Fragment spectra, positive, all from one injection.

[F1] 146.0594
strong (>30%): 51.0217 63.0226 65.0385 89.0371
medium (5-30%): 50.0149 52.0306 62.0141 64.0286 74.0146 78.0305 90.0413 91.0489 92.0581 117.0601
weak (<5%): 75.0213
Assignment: Ion formula C9H8NO+; adduct and structure open. (p = 1.00). RT = 1.4 min.
Peak formulas, by exact mass: 51.0217: C4H3+ (C5H5NO lost); 63.0226: C5H3+ (C4H5NO lost); 65.0385: C5H5+ (C4H3NO lost); 89.0371: C7H5+ (C2H3NO lost)

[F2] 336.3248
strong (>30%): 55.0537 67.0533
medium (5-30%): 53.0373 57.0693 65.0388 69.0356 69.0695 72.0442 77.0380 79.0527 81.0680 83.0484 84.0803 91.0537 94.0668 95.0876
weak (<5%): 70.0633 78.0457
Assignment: Ion formula C22H42NO+; adduct and structure open. (p = 0.94). RT = 2.8 min.
Peak formulas, by exact mass: 53.0373: C4H5+; 55.0537: C4H7+; 57.0693: C4H9+; 65.0388: C5H5+; 67.0533: C5H7+; 69.0695: C5H9+; 70.0633: C4H8N+; 72.0442: C3H6NO+; 77.0380: C6H5+; 79.0527: C6H7+; 81.0680: C6H9+; 83.0484: C5H7O+; 84.0803: C5H10N+; 91.0537: C7H7+

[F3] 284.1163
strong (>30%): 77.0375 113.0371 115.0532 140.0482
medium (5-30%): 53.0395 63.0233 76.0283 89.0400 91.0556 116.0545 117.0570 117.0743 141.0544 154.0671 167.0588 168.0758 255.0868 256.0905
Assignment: C19H14N3+; most likely C19H13N3 as [M+H]+. No structure assigned. (p = 0.94). RT = 1.6 min.
Possible structures for C19H13N3 [M+H]+ (probability): Eudistomin U, c1ccc2c(-c3nccc4c3[nH]c3ccccc34)c[nH]c2c1 0.11; Marinoquinoline E, c1ccc2c(c1)nc(-c1c[nH]c3ccccc13)c1[nH]ccc12 0.10; none of these 0.79
Peak formulas, by exact mass: 53.0395: C4H5+; 63.0233: C5H3+; 77.0375: C6H5+; 113.0371: C9H5+; 115.0532: C9H7+; 140.0482: C10H6N+; 167.0588: C11H7N2+

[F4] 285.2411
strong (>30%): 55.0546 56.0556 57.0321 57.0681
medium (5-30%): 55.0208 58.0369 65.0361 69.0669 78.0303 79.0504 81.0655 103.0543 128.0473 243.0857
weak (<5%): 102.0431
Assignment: Ion formula C17H33O3+; adduct and structure open. (p = 0.96). RT = 2.5 min.
Peak formulas, by exact mass: 55.0546: C4H7+; 57.0321: C3H5O+; 57.0681: C4H9+; 103.0543: C8H7+

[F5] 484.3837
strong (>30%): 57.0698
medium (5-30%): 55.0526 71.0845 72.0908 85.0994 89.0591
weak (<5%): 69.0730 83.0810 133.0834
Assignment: C24H54NO8+; most likely C24H50O8 as [M+NH4]+. No structure assigned. Class: Organooxygen compounds. (p = 0.90). RT = 2.3 min.
Possible structures for C24H50O8 [M+NH4]+ (probability): CCCCCCCCCCOCCOCCOCCOCCOCCOCCOCCO 0.50; CC(C)CCCCCCCOCCOCCOCCOCCOCCOCCOCCO 0.05; CCCCCCCCOCCOCCOCCOCCOCCOCCOCCOCC 0.04; none of these 0.41
Peak formulas, by exact mass: 55.0526: C4H7+; 57.0698: C4H9+; 71.0845: C5H11+; 85.0994: C6H13+; 89.0591: C4H9O2+

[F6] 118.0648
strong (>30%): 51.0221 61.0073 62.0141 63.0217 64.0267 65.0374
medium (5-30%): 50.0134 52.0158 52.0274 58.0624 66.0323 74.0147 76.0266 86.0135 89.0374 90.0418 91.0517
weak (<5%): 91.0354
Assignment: Ion formula C8H8N+; adduct and structure open. (p = 1.00). RT = 1.4 min.
Peak formulas, by exact mass: 51.0221: C4H3+ (C4H5N lost); 63.0217: C5H3+ (C3H5N lost); 65.0374: C5H5+ (C3H3N lost); 89.0374: C7H5+ (CH3N lost)

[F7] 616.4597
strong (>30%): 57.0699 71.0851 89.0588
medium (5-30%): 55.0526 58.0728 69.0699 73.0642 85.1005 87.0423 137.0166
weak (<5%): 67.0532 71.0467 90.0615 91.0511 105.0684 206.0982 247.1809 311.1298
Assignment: C30H66NO11+; most likely C30H62O11 as [M+NH4]+. No structure assigned. (p = 0.95). RT = 2.3 min.
Possible structures for C30H62O11 [M+NH4]+ (probability): CCCCCCCCCCOCCOCCOCCOCCOCCOCCOCCOCCOCCOCCO 0.49; none of these 0.51
Peak formulas, by exact mass: 55.0526: C4H7+; 57.0699: C4H9+; 67.0532: C5H7+; 69.0699: C5H9+; 71.0851: C5H11+; 73.0642: C4H9O+; 85.1005: C6H13+; 87.0423: C4H7O2+; 89.0588: C4H9O2+

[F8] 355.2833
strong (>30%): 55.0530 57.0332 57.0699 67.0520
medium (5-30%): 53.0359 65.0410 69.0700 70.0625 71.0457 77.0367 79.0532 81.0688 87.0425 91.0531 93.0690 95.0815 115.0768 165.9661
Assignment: Ion formula C21H39O4+; adduct and structure open. (p = 1.00). RT = 2.4 min.
Peak formulas, by exact mass: 55.0530: C4H7+; 57.0332: C3H5O+; 57.0699: C4H9+; 69.0700: C5H9+; 79.0532: C6H7+; 81.0688: C6H9+; 87.0425: C4H7O2+; 91.0531: C7H7+; 93.0690: C7H9+

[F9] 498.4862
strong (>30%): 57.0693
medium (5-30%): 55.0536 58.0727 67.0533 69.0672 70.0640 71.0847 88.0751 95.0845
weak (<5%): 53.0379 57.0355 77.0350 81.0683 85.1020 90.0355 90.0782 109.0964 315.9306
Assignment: Ion formula C31H64NO3+; adduct and structure open. (p = 0.93). RT = 2.7 min.
Peak formulas, by exact mass: 53.0379: C4H5+; 55.0536: C4H7+; 57.0693: C4H9+; 67.0533: C5H7+; 71.0847: C5H11+; 81.0683: C6H9+; 95.0845: C7H11+

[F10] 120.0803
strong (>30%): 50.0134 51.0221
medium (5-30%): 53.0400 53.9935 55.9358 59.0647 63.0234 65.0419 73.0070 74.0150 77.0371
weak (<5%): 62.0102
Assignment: Ion formula C8H10N+; adduct and structure open. (p = 1.00). RT = 1.5 min.
Peak formulas, by exact mass: 51.0221: C4H3+ (C4H7N lost); 53.0400: C4H5+ (C4H5N lost); 63.0234: C5H3+ (C3H7N lost); 77.0371: C6H5+ (C2H5N lost)

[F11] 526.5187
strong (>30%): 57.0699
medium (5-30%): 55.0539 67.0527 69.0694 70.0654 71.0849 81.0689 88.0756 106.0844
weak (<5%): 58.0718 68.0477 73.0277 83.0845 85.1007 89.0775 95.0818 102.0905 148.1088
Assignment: Ion formula C33H68NO3+; adduct and structure open. (p = 0.96). RT = 2.9 min.
Peak formulas, by exact mass: 55.0539: C4H7+; 57.0699: C4H9+; 67.0527: C5H7+; 69.0694: C5H9+; 71.0849: C5H11+; 73.0277: C3H5O2+; 81.0689: C6H9+

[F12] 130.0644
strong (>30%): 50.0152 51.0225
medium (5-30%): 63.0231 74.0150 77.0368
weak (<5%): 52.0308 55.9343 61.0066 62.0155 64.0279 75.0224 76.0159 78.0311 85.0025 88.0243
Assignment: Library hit: Quinoline; C9H7N; [M+H]+; c1ccc2ncccc2c1. RT = 1.4 min.
Peak formulas, by exact mass: 51.0225: C4H3+ (C5H5N lost); 63.0231: C5H3+ (C4H5N lost); 77.0368: C6H5+ phenyl

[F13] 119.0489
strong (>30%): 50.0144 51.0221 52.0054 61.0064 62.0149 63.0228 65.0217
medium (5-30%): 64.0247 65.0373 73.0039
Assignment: Ion formula C8H7O+; adduct and structure open. (p = 0.99). RT = 2.2 min.
Peak formulas, by exact mass: 51.0221: C4H3+ (C4H4O lost); 63.0228: C5H3+ (C3H4O lost); 65.0373: C5H5+ (C3H2O lost)

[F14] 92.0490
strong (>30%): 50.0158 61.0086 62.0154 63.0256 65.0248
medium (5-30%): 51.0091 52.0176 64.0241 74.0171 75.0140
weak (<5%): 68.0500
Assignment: C6H6N+; most likely C6H5N as [M+H]+. No structure assigned. (p = 0.90). RT = 1.2 min

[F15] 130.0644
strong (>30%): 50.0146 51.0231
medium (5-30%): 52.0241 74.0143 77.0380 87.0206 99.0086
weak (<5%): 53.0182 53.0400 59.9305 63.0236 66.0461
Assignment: C9H7N, [M+H]+: Quinoline or an isomer (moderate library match). c1ccc2ncccc2c1. RT = 1.8 min.
Peak formulas, by exact mass: 51.0231: C4H3+ (C5H5N lost); 63.0236: C5H3+ (C4H5N lost); 77.0380: C6H5+ (C3H3N lost)

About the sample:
Species: Antarctic bacteria
Acquired on: Agilent QTOF
Sample: medium: M2
Data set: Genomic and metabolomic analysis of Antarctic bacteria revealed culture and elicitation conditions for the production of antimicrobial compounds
Keywords: Metabolome, Antarctic, Bacteria
